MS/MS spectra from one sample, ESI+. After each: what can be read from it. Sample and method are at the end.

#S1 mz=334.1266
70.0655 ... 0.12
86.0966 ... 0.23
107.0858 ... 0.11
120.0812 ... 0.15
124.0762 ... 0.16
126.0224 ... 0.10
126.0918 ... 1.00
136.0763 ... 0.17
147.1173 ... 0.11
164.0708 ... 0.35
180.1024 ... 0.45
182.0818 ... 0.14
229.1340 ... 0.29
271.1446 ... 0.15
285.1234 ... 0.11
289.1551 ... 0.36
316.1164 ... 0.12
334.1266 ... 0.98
Composition C15H21NNaO6+; not identified further. This ion alone may not settle the call. (p = 0.97). It comes off at 2.6 min.
Peak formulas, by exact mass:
  334.1266 = precursor
  316.1164 = C15H19NNaO5+ (loss of H2O)
  182.0818 = C9H12NO3+ (loss of C6H9NaO3)
  180.1024 = C10H14NO2+ (loss of C5H7NaO4)
  164.0708 = C9H10NO2+ (loss of C6H11NaO4)
  147.1173 = C11H15+ (loss of C4H6NNaO6)
  136.0763 = C8H10NO+ (loss of C7H11NaO5)
  126.0918 = C7H12NO+
  124.0762 = C7H10NO+
  120.0812 = C8H10N+
  107.0858 = C8H11+
  86.0966 = C5H12N+
  70.0655 = C4H8N+

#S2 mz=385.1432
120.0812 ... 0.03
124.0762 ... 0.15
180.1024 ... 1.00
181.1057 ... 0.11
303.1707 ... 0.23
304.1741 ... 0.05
No annotation. It comes off at 2.6 min.

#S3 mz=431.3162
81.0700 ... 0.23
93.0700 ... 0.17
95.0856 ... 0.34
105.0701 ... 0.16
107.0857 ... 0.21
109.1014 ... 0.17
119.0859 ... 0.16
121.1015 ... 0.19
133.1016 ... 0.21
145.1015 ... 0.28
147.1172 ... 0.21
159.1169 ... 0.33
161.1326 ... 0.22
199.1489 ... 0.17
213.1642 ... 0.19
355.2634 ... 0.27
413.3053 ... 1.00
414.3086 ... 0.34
Composition C27H43O4+; not identified further. Likely class: Steroids and steroid derivatives. (p = 1.00). It comes off at 3.8 min.
Peak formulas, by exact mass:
  413.3053 = C27H41O3+ (loss of H2O)
  355.2634 = C24H35O2+ (loss of C3H8O2)
  213.1642 = C16H21+
  199.1489 = C15H19+
  161.1326 = C12H17+
  159.1169 = C12H15+
  147.1172 = C11H15+
  145.1015 = C11H13+
  133.1016 = C10H13+
  121.1015 = C9H13+
  119.0859 = C9H11+
  109.1014 = C8H13+
  107.0857 = C8H11+
  105.0701 = C8H9+
  95.0856 = C7H11+
  93.0700 = C7H9+
  81.0700 = C6H9+

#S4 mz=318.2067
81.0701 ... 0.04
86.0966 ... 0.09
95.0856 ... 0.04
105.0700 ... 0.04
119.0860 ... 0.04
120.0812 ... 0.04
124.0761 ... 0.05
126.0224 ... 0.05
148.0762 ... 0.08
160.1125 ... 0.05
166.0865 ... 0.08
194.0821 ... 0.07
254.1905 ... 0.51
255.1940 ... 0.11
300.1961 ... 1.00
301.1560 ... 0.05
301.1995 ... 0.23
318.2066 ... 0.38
Composition C19H28NO3+; not identified further. (p = 1.00). It comes off at 2.8 min.
Peak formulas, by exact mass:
  318.2066 = precursor
  300.1961 = C19H26NO2+ (loss of H2O)
  254.1905 = C18H24N+ (loss of CH2O2 + H2O)
  194.0821 = C10H12NO3+ (loss of C9H16)
  166.0865 = C9H12NO2+ (loss of C10H16O)
  160.1125 = C11H14N+ (loss of C8H14O3)
  148.0762 = C9H10NO+ (loss of C10H18O2)
  124.0761 = C7H10NO+ (loss of C12H18O2)
  95.0856 = C7H11+
  86.0966 = C5H12N+
  81.0701 = C6H9+

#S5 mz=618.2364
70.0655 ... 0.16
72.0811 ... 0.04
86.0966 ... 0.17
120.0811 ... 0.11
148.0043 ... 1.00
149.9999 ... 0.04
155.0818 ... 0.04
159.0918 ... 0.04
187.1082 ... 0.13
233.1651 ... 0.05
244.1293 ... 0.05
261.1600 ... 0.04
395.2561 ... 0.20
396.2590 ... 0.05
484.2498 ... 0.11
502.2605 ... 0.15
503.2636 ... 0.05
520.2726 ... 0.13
Ion C26H45NNaO10S2+, likely [M+Na]+ of C26H45NO10S2; structure open. Likely class: Steroids and steroid derivatives. (p = 0.94). It comes off at 2.9 min.
Structure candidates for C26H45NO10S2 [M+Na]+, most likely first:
  0.10 CC(CCC(=O)NCCS(=O)(=O)O)C1CCC2C3C(OS(=O)(=O)O)CC4CC(O)CCC4(C)C3CC(O)C12C
  0.09 3-Sulfocholyltaurine, CC(CCC(=O)NCCS(=O)(=O)O)C1CCC2C3C(O)CC4CC(OS(=O)(=O)O)CCC4(C)C3CC(O)C12C
  0.06 CC(CCC(=O)NCCS(=O)(=O)O)C1CCC2C3C(OS(=O)(=O)O)C(O)C4CC(O)CCC4(C)C3CCC12C
  0.75 not listed
Peak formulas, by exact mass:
  520.2726 = C26H43NNaO6S+ (loss of H2O4S)
  502.2605 = C25H42O8S+•
  484.2498 = C25H40O7S+•
  148.0043 = C2H7NNaO3S+
  120.0811 = C8H10N+
  86.0966 = C5H12N+
  72.0811 = C4H10N+
  70.0655 = C4H8N+

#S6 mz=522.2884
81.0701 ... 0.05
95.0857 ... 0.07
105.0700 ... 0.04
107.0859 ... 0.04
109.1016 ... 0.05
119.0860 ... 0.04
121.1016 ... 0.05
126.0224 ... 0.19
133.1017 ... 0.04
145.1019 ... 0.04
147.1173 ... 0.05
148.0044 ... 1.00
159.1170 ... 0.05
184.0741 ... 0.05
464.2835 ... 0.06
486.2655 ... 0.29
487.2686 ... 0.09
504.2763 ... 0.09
Tentative composition C26H45NNaO6S+. Likely class: Steroids and steroid derivatives. (p = 0.80). It comes off at 3.6 min.
Peak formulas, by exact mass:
  504.2763 = C26H43NNaO5S+ (loss of H2O)
  184.0741 = C10H11NNaO+
  159.1170 = C12H15+
  148.0044 = C2H7NNaO3S+
  147.1173 = C11H15+
  133.1017 = C10H13+
  126.0224 = C2H8NO3S+
  121.1016 = C9H13+
  109.1016 = C8H13+
  107.0859 = C8H11+
  95.0857 = C7H11+
  81.0701 = C6H9+

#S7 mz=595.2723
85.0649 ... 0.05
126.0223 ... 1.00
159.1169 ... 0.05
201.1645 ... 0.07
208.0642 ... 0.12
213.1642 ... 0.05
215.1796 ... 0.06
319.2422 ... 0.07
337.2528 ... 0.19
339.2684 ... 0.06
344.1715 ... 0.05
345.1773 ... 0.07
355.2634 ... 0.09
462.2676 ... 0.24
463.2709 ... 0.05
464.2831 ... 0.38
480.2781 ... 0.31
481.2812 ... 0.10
Composition C26H47N2O9S2+; not identified further. This ion alone may not settle the call. (p = 0.94). It comes off at 3.4 min.
Peak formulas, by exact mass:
  355.2634 = C24H35O2+
  339.2684 = C24H35O+
  215.1796 = C16H23+
  213.1642 = C16H21+
  208.0642 = C7H14NO4S+
  201.1645 = C15H21+
  159.1169 = C12H15+
  126.0223 = C2H8NO3S+
  85.0649 = C5H9O+

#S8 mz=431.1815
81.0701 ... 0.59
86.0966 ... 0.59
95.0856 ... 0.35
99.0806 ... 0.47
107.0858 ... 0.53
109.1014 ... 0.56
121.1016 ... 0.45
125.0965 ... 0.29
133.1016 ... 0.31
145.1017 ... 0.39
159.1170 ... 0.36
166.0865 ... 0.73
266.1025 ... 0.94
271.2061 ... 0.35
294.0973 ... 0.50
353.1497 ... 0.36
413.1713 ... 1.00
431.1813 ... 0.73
Formula only (level 4): C22H26N2O7, [M+H]+. It comes off at 3.3 min.
Peak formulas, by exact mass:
  431.1813 = precursor
  413.1713 = C22H25N2O6+ (loss of H2O)
  353.1497 = C20H21N2O4+ (loss of C2H6O3)
  294.0973 = C14H16NO6+ (loss of C8H11NO)
  271.2061 = C19H27O+ (loss of C3N2O6)
  266.1025 = C13H16NO5+ (loss of C9H11NO2)
  166.0865 = C9H12NO2+
  159.1170 = C12H15+
  145.1017 = C11H13+
  133.1016 = C10H13+
  125.0965 = C8H13O+
  121.1016 = C9H13+
  109.1014 = C8H13+
  107.0858 = C8H11+
  99.0806 = C6H11O+
  95.0856 = C7H11+
  86.0966 = C5H12N+
  81.0701 = C6H9+

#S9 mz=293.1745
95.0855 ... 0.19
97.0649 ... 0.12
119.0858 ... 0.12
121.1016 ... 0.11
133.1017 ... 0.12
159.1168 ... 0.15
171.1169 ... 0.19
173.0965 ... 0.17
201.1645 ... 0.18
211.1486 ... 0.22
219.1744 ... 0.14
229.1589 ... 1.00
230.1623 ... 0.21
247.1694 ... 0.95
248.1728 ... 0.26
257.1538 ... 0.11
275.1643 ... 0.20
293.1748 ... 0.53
Ion C17H25O4+, likely [M+H]+ of C17H24O4; structure open. (p = 0.96). It comes off at 3.3 min.
Structure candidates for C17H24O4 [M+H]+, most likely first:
  0.40 Aquilarabietic acid K, CC1(C(=O)O)CCCC2(C)C3CCC(=O)CC3C(=O)CC12
  0.06 CC1(C(=O)O)CCCC2(C)C1CCC13OC1C(=O)CCC23
  0.05 CC1(C(=O)O)CCCC2(C)C1CCC1=CC(=O)CCC12O
  0.49 not listed
Peak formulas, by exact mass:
  293.1748 = precursor
  275.1643 = C17H23O3+ (loss of H2O)
  257.1538 = C17H21O2+ (loss of 2 H2O)
  247.1694 = C16H23O2+ (loss of CH2O2)
  229.1589 = C16H21O+ (loss of CH2O2 + H2O)
  219.1744 = C15H23O+ (loss of C2H2O3)
  211.1486 = C16H19+ (loss of CH6O4)
  201.1645 = C15H21+ (loss of C2H4O4)
  173.0965 = C12H13O+ (loss of C5H12O3)
  171.1169 = C13H15+ (loss of C4H10O4)
  159.1168 = C12H15+ (loss of C5H10O4)
  133.1017 = C10H13+ (loss of C7H12O4)
  121.1016 = C9H13+ (loss of C8H12O4)
  119.0858 = C9H11+ (loss of C8H14O4)
  97.0649 = C6H9O+ (loss of C11H16O3)
  95.0855 = C7H11+ (loss of C10H14O4)

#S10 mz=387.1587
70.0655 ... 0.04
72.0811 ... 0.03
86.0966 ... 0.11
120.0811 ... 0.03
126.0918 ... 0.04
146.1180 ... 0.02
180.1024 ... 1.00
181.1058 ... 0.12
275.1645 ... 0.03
No annotation. It comes off at 2.7 min.

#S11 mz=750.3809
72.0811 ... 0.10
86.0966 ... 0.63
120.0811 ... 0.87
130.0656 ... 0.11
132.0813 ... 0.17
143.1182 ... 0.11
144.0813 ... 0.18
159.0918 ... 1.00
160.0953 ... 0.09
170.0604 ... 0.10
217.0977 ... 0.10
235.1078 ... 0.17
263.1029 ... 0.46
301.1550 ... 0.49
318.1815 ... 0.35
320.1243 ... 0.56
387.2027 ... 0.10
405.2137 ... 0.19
Ion C38H52N7O9+, likely [M+H]+ of C38H51N7O9; structure open. Likely class: Polypeptides. (p = 0.96). It comes off at 3.5 min.
Peak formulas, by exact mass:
  320.1243 = C15H18N3O5+
  318.1815 = C17H24N3O3+
  301.1550 = C17H21N2O3+
  263.1029 = C13H15N2O4+
  235.1078 = C12H15N2O3+
  217.0977 = C12H13N2O2+
  170.0604 = C11H8NO+
  159.0918 = C10H11N2+
  144.0813 = C10H10N+
  143.1182 = C7H15N2O+
  132.0813 = C9H10N+
  130.0656 = C9H8N+
  120.0811 = C8H10N+
  86.0966 = C5H12N+
  72.0811 = C4H10N+

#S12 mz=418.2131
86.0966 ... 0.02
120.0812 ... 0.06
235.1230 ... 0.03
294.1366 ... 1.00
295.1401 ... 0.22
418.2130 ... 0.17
Unknown. It comes off at 3.1 min.

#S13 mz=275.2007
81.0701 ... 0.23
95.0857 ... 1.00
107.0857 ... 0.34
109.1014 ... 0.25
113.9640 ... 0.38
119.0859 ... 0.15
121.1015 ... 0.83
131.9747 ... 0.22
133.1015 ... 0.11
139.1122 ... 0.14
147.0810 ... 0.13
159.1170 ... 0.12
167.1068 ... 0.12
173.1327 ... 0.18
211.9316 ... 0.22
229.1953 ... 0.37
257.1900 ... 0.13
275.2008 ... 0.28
Composition C18H27O2+; not identified further. (p = 1.00). It comes off at 3.0 min.
Peak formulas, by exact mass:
  275.2008 = precursor
  257.1900 = C18H25O+ (loss of H2O)
  229.1953 = C17H25+ (loss of CH2O2)
  173.1327 = C13H17+ (loss of C5H10O2)
  167.1068 = C10H15O2+ (loss of C8H12)
  159.1170 = C12H15+ (loss of C6H12O2)
  147.0810 = C10H11O+ (loss of C8H16O)
  139.1122 = C9H15O+ (loss of C9H12O)
  133.1015 = C10H13+ (loss of C8H14O2)
  121.1015 = C9H13+ (loss of C9H14O2)
  119.0859 = C9H11+ (loss of C9H16O2)
  109.1014 = C8H13+ (loss of C10H14O2)
  107.0857 = C8H11+ (loss of C10H16O2)
  95.0857 = C7H11+ (loss of C11H16O2)
  81.0701 = C6H9+ (loss of C12H18O2)

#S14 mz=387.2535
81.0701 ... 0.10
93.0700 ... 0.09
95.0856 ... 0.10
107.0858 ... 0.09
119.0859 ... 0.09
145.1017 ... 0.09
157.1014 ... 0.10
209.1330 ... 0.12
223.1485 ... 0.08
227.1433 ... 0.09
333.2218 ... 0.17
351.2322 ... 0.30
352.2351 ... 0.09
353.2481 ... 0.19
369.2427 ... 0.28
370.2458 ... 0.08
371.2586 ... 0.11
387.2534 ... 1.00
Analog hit: 3alpha,6beta,7beta,12alpha-Tetrahydroxy-5beta-cholan-24-oic Acid | CC(CCC(=O)O)C1CCC2C3C(O)C(O)C4CC(O)CCC4(C)C3CC(O)C12C | [M+H-2H2O]+ | delta -2.0157 | -H2. That gives C24H35O4+. Treat the relationship as a lead only. It comes off at 3.8 min.
Peak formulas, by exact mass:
  387.2534 = precursor
  369.2427 = C24H33O3+ (loss of H2O)
  351.2322 = C24H31O2+ (loss of 2 H2O)
  333.2218 = C24H29O+ (loss of 3 H2O)
  227.1433 = C16H19O+ (loss of C8H16O3)
  223.1485 = C17H19+ (loss of C7H16O4)
  209.1330 = C16H17+ (loss of C8H18O4)
  157.1014 = C12H13+
  145.1017 = C11H13+
  119.0859 = C9H11+
  107.0858 = C8H11+
  95.0856 = C7H11+
  93.0700 = C7H9+

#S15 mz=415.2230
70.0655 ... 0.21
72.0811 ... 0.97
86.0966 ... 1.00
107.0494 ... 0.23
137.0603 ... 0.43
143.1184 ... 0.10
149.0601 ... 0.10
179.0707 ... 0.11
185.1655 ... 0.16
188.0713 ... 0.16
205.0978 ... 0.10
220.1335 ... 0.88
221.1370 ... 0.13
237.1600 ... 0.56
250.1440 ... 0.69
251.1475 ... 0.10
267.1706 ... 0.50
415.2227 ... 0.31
Ion C23H31N2O5+, likely [M+H]+ of C23H30N2O5; structure open. (p = 0.93). It comes off at 2.7 min.
Structure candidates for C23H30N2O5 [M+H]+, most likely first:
  0.21 COc1cc(CCC(=O)NCCCCNC(=O)CCc2ccc(O)cc2)ccc1O (in silico)
  0.79 not listed
Peak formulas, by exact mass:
  415.2227 = precursor
  267.1706 = C14H23N2O3+ (loss of C9H8O2)
  250.1440 = C14H20NO3+ (loss of C9H11NO2)
  237.1600 = C13H21N2O2+ (loss of C10H10O3)
  220.1335 = C13H18NO2+ (loss of C10H13NO3)
  205.0978 = C11H13N2O2+
  188.0713 = C11H10NO2+
  185.1655 = C10H21N2O+
  179.0707 = C10H11O3+
  149.0601 = C9H9O2+
  143.1184 = C7H15N2O+
  137.0603 = C8H9O2+
  107.0494 = C7H7O+
  86.0966 = C5H12N+
  72.0811 = C4H10N+
  70.0655 = C4H8N+

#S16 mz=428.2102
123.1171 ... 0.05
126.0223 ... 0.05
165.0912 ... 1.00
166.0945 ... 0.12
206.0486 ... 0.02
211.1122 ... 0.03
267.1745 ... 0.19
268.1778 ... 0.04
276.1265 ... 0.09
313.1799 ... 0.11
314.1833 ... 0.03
Composition C21H34NO6S+; not identified further. (p = 0.95). It comes off at 3.5 min.
Peak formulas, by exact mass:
  313.1799 = C20H25O3+ (loss of CH9NO3S)
  276.1265 = C12H22NO4S+ (loss of C9H12O2)
  267.1745 = C19H23O+ (loss of C2H11NO5S)
  165.0912 = C10H13O2+
  126.0223 = C2H8NO3S+
  123.1171 = C9H15+

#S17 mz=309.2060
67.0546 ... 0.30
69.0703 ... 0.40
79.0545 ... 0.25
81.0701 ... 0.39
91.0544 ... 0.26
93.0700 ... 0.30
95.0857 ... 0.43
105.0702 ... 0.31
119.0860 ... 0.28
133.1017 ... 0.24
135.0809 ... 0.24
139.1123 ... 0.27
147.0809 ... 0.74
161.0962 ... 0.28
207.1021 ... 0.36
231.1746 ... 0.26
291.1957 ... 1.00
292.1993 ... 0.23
Composition C18H29O4+; not identified further. (p = 1.00). It comes off at 3.0 min.
Peak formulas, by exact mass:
  291.1957 = C18H27O3+ (loss of H2O)
  231.1746 = C16H23O+ (loss of C2H6O3)
  207.1021 = C12H15O3+ (loss of C6H14O)
  161.0962 = C11H13O+ (loss of C7H16O3)
  147.0809 = C10H11O+ (loss of C8H18O3)
  139.1123 = C9H15O+ (loss of C9H14O3)
  135.0809 = C9H11O+ (loss of C9H18O3)
  133.1017 = C10H13+ (loss of C8H16O4)
  119.0860 = C9H11+ (loss of C9H18O4)
  105.0702 = C8H9+
  95.0857 = C7H11+
  93.0700 = C7H9+
  91.0544 = C7H7+
  81.0701 = C6H9+
  79.0545 = C6H7+
  69.0703 = C5H9+
  67.0546 = C5H7+

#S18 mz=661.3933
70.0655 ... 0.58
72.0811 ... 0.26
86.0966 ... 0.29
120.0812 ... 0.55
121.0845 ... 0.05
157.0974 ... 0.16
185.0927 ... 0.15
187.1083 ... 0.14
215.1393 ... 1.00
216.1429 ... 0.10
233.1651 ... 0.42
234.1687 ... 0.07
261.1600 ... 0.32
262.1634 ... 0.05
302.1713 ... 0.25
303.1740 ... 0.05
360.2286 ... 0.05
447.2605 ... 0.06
Ion C33H53N6O8+, likely [M+H]+ of C33H52N6O8; structure open. Likely class: Polypeptides. (p = 0.99). It comes off at 2.8 min.
Structure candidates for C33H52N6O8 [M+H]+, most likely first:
  0.14 CC(C)CC(NC(=O)C(N)Cc1ccccc1)C(=O)NC(C(=O)NC(CO)C(=O)N1CCCC1C(=O)NC(C(=O)O)C(C)C)C(C)C (in silico)
  0.86 not listed
Peak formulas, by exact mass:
  447.2605 = C23H35N4O5+
  360.2286 = C20H30N3O3+
  302.1713 = C13H24N3O5+
  261.1600 = C15H21N2O2+
  233.1651 = C14H21N2O+
  215.1393 = C10H19N2O3+
  187.1083 = C8H15N2O3+
  185.0927 = C8H13N2O3+
  157.0974 = C7H13N2O2+
  120.0812 = C8H10N+
  86.0966 = C5H12N+
  72.0811 = C4H10N+
  70.0655 = C4H8N+

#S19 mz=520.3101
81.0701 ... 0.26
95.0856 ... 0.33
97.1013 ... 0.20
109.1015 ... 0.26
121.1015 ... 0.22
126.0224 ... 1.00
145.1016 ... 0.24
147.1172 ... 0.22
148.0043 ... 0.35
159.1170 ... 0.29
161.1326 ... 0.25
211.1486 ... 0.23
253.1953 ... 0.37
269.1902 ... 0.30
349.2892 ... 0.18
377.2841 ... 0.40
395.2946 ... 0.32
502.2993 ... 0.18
Precursor ion composition C29H46NO5S+; no structure assigned. It comes off at 3.7 min.
Peak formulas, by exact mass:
  502.2993 = C29H44NO4S+ (loss of H2O)
  395.2946 = C27H39O2+ (loss of C2H7NO3S)
  377.2841 = C27H37O+ (loss of C2H9NO4S)
  349.2892 = C26H37+ (loss of C3H9NO5S)
  269.1902 = C19H25O+
  253.1953 = C19H25+
  211.1486 = C16H19+
  161.1326 = C12H17+
  159.1170 = C12H15+
  147.1172 = C11H15+
  145.1016 = C11H13+
  126.0224 = C2H8NO3S+
  121.1015 = C9H13+
  109.1015 = C8H13+
  97.1013 = C7H13+
  95.0856 = C7H11+
  81.0701 = C6H9+

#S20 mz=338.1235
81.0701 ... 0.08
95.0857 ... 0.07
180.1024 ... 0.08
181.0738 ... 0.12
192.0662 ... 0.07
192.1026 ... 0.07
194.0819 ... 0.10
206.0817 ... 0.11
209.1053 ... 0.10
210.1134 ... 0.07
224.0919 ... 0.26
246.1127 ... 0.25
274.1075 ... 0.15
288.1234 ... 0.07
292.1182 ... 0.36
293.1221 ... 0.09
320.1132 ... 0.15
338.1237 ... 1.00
Composition C16H20NO7+; not identified further. (p = 0.99). It comes off at 3.3 min.
Peak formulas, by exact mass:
  338.1237 = precursor
  320.1132 = C16H18NO6+ (loss of H2O)
  292.1182 = C15H18NO5+ (loss of CH2O2)
  274.1075 = C15H16NO4+ (loss of CH2O2 + H2O)
  246.1127 = C14H16NO3+ (loss of C2H4O4)
  224.0919 = C11H14NO4+ (loss of C5H6O3)
  210.1134 = C11H16NO3+ (loss of C5H4O4)
  209.1053 = C11H15NO3+•
  206.0817 = C11H12NO3+ (loss of C5H8O4)
  194.0819 = C10H12NO3+ (loss of C6H8O4)
  192.1026 = C11H14NO2+ (loss of C5H6O5)
  192.0662 = C10H10NO3+ (loss of C6H10O4)
  181.0738 = C9H11NO3+•
  180.1024 = C10H14NO2+ (loss of C6H6O5)
  95.0857 = C7H11+
  81.0701 = C6H9+

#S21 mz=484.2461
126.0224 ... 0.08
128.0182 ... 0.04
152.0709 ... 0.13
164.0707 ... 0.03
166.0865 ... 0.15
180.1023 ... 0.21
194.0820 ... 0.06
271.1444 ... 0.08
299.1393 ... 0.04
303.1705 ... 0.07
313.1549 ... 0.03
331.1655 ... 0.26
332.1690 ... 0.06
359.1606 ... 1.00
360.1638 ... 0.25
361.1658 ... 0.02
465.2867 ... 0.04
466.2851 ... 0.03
Ion C26H34N3O6+, likely [M+H]+ of C26H33N3O6; structure open. Likely class: Tetrapyrroles and derivatives. (p = 0.93). It comes off at 3.6 min.
Peak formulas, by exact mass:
  359.1606 = C19H23N2O5+ (loss of C7H11NO)
  331.1655 = C18H23N2O4+ (loss of C8H11NO2)
  303.1705 = C17H23N2O3+ (loss of C9H11NO3)
  271.1444 = C16H19N2O2+
  194.0820 = C10H12NO3+
  180.1023 = C10H14NO2+
  166.0865 = C9H12NO2+
  152.0709 = C8H10NO2+

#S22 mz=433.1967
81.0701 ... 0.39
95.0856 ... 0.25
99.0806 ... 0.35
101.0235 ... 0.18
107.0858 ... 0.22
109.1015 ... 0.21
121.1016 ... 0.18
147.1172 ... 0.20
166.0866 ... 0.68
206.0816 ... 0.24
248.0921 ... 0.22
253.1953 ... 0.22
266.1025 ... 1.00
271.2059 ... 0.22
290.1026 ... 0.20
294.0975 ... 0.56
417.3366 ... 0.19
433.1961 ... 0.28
Composition C22H29N2O7+; not identified further. (p = 0.92). It comes off at 3.4 min.
Peak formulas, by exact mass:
  433.1961 = precursor
  294.0975 = C14H16NO6+ (loss of C8H13NO)
  290.1026 = C15H16NO5+ (loss of C7H13NO2)
  271.2059 = C19H27O+ (loss of C3H2N2O6)
  266.1025 = C13H16NO5+ (loss of C9H13NO2)
  253.1953 = C19H25+ (loss of C3H4N2O7)
  248.0921 = C13H14NO4+ (loss of C9H15NO3)
  206.0816 = C11H12NO3+
  166.0866 = C9H12NO2+
  147.1172 = C11H15+
  121.1016 = C9H13+
  109.1015 = C8H13+
  107.0858 = C8H11+
  101.0235 = C4H5O3+
  99.0806 = C6H11O+
  95.0856 = C7H11+
  81.0701 = C6H9+

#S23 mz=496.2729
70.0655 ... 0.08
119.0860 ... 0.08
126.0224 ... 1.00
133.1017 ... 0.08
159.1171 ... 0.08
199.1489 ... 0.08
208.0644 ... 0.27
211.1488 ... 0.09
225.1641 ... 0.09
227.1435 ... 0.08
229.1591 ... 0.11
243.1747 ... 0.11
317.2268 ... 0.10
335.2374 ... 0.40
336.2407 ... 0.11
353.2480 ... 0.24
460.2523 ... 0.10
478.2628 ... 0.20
Ion C26H42NO6S+, likely [M+H]+ of C26H41NO6S; structure open. (p = 0.80). It comes off at 2.9 min.
Structure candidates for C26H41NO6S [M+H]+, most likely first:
  0.12 CC(CCC(=O)NCCS(=O)(=O)O)C1CCC2C3CCC4CC(=O)CCC4(C)C3=CC(O)C12C (in silico)
  0.04 CC(CCC(=O)NCCS(=O)(=O)O)C1CCC2C3CC(O)C4=CC(=O)CCC4(C)C3CCC12C (in silico)
  0.84 not listed
Peak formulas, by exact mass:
  478.2628 = C26H40NO5S+ (loss of H2O)
  460.2523 = C26H38NO4S+ (loss of 2 H2O)
  353.2480 = C24H33O2+ (loss of C2H9NO4S)
  335.2374 = C24H31O+ (loss of C2H11NO5S)
  317.2268 = C24H29+ (loss of C2H13NO6S)
  243.1747 = C17H23O+
  229.1591 = C16H21O+
  227.1435 = C16H19O+
  225.1641 = C17H21+
  211.1488 = C16H19+
  208.0644 = C7H14NO4S+
  199.1489 = C15H19+
  159.1171 = C12H15+
  133.1017 = C10H13+
  126.0224 = C2H8NO3S+
  119.0860 = C9H11+
  70.0655 = C4H8N+

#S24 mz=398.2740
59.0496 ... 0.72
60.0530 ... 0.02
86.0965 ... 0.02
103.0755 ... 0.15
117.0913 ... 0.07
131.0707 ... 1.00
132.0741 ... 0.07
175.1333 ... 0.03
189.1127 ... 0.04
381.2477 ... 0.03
Ion C18H40NO8+, likely [M+NH4]+ of C18H36O8; structure open. (p = 0.99). It comes off at 3.2 min.
Structure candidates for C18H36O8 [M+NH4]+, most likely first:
  0.20 CC(O)COC(C)COC(C)COC(C)COC(C)COC(C)C(=O)O (in silico)
  0.03 CC(O)COC(C)COC(C)COC(C)C(=O)OC(C)COC(C)CO
  0.77 not listed
Peak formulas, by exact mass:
  131.0707 = C6H11O3+
  117.0913 = C6H13O2+
  103.0755 = C5H11O2+
  59.0496 = C3H7O+

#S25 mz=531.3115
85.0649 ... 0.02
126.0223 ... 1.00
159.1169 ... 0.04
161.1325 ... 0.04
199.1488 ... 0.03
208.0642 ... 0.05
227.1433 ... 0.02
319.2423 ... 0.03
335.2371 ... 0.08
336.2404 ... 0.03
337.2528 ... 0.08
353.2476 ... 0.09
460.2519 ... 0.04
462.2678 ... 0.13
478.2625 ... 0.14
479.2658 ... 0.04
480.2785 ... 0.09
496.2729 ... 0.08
Ion C26H47N2O7S+, likely [M+NH4]+ of C26H43NO7S; structure open. Likely class: Steroids and steroid derivatives. (p = 0.92). It comes off at 3.2 min.
Structure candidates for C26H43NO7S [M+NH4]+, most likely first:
  0.14 CC(CCC(=O)NCCS(=O)(=O)O)C1CCC2C3C(=O)C(O)C4CC(O)CCC4(C)C3CCC12C (in silico)
  0.14 7-oxo-taurodeoxycholate, CC(CCC(=O)NCCS(=O)(=O)O)C1CCC2C3C(=O)CC4CC(O)CCC4(C)C3CC(O)C12C
  0.72 not listed
Peak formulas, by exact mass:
  496.2729 = C26H42NO6S+ (loss of H2O + NH3)
  478.2625 = C26H40NO5S+ (loss of 2 H2O + NH3)
  460.2519 = C26H38NO4S+ (loss of H9NO3)
  208.0642 = C7H14NO4S+
  159.1169 = C12H15+
  126.0223 = C2H8NO3S+

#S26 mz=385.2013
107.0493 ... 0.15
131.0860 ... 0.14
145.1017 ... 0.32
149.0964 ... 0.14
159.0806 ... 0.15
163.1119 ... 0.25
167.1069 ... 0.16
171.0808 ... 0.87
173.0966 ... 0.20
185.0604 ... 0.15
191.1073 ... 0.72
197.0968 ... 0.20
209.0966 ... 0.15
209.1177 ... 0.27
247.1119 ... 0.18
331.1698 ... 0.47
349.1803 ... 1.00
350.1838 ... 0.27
Tentative composition C23H29O5+. (p = 0.90). It comes off at 3.6 min.
Peak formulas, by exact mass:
  349.1803 = C23H25O3+ (loss of 2 H2O)
  331.1698 = C23H23O2+ (loss of 3 H2O)
  209.1177 = C12H17O3+ (loss of C11H12O2)
  209.0966 = C15H13O+ (loss of C8H16O4)
  197.0968 = C14H13O+ (loss of C9H16O4)
  191.1073 = C12H15O2+ (loss of C11H14O3)
  185.0604 = C12H9O2+
  173.0966 = C12H13O+
  171.0808 = C12H11O+
  167.1069 = C10H15O2+
  163.1119 = C11H15O+
  159.0806 = C11H11O+
  149.0964 = C10H13O+
  145.1017 = C11H13+
  131.0860 = C10H11+
  107.0493 = C7H7O+

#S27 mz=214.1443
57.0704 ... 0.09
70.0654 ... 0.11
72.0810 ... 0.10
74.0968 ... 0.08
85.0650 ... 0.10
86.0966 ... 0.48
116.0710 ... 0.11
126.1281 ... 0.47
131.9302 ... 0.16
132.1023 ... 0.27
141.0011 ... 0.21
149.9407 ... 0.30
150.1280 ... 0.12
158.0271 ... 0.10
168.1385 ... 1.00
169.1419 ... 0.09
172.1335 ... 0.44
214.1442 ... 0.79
Ion C11H20NO3+, likely [M+H]+ of C11H19NO3; structure open. (p = 0.95). It comes off at 3.3 min.
Structure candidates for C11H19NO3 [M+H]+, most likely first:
  0.15 4-methyl-2-[[(Z)-4-oxopent-2-en-2-yl]amino]pentanoic acid, CC(=O)C=C(C)NC(CC(C)C)C(=O)O
  0.11 CCC(C)C(NC(C)=CC(C)=O)C(=O)O (in silico)
  0.05 3-acetamido-5-methyloct-2-enoic acid, CCCC(C)CC(=CC(=O)O)NC(C)=O
  0.69 not listed
Peak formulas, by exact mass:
  214.1442 = precursor
  172.1335 = C9H18NO2+ (loss of C2H2O)
  168.1385 = C10H18NO+ (loss of CH2O2)
  150.1280 = C10H16N+ (loss of CH2O2 + H2O)
  132.1023 = C6H14NO2+ (loss of C5H6O)
  126.1281 = C8H16N+ (loss of C3H4O3)
  116.0710 = C5H10NO2+ (loss of C6H10O)
  86.0966 = C5H12N+ (loss of C6H8O3)
  85.0650 = C5H9O+ (loss of C6H11NO2)
  74.0968 = C4H12N+ (loss of C7H8O3)
  72.0810 = C4H10N+ (loss of C7H10O3)
  70.0654 = C4H8N+ (loss of C7H12O3)
  57.0704 = C4H9+ (loss of C7H11NO3)

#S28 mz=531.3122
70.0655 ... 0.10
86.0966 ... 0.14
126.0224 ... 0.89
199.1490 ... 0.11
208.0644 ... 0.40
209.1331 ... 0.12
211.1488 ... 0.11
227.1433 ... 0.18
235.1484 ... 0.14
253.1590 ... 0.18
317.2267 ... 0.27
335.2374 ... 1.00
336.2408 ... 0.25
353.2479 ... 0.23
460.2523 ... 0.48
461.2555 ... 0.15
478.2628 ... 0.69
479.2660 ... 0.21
Ion C26H47N2O7S+, likely [M+NH4]+ of C26H43NO7S; structure open. Likely class: Steroids and steroid derivatives. (p = 0.95). It comes off at 2.9 min.
Structure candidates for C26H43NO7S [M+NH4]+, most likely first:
  0.44 7-oxo-taurodeoxycholate, CC(CCC(=O)NCCS(=O)(=O)O)C1CCC2C3C(=O)CC4CC(O)CCC4(C)C3CC(O)C12C
  0.56 not listed
Peak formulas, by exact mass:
  478.2628 = C26H40NO5S+ (loss of 2 H2O + NH3)
  460.2523 = C26H38NO4S+ (loss of H9NO3)
  227.1433 = C16H19O+
  211.1488 = C16H19+
  208.0644 = C7H14NO4S+
  199.1490 = C15H19+
  126.0224 = C2H8NO3S+
  86.0966 = C5H12N+
  70.0655 = C4H8N+

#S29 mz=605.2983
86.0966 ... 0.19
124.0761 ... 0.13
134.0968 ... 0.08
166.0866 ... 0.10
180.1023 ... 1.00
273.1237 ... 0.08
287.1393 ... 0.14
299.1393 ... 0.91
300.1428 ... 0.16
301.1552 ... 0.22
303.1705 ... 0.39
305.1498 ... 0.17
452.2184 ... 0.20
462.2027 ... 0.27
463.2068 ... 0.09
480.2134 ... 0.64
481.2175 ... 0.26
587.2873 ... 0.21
Ion C33H41N4O7+, likely [M+H]+ of C33H40N4O7; structure open. Likely class: Tetrapyrroles and derivatives. (p = 0.95). It comes off at 3.7 min.
Peak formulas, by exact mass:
  587.2873 = C33H39N4O6+ (loss of H2O)
  480.2134 = C26H30N3O6+ (loss of C7H11NO)
  462.2027 = C26H28N3O5+ (loss of C7H13NO2)
  452.2184 = C25H30N3O5+ (loss of C8H11NO2)
  305.1498 = C16H21N2O4+
  303.1705 = C17H23N2O3+
  301.1552 = C17H21N2O3+
  299.1393 = C17H19N2O3+
  287.1393 = C16H19N2O3+
  273.1237 = C15H17N2O3+
  180.1023 = C10H14NO2+
  166.0866 = C9H12NO2+
  134.0968 = C9H12N+
  124.0761 = C7H10NO+
  86.0966 = C5H12N+

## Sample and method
Source: Mus musculus
Instrument: Q-Exactive
Material: feces
Genotype: Apoe knockout
Dataset: ApoEKO IHC mousegut
Accession: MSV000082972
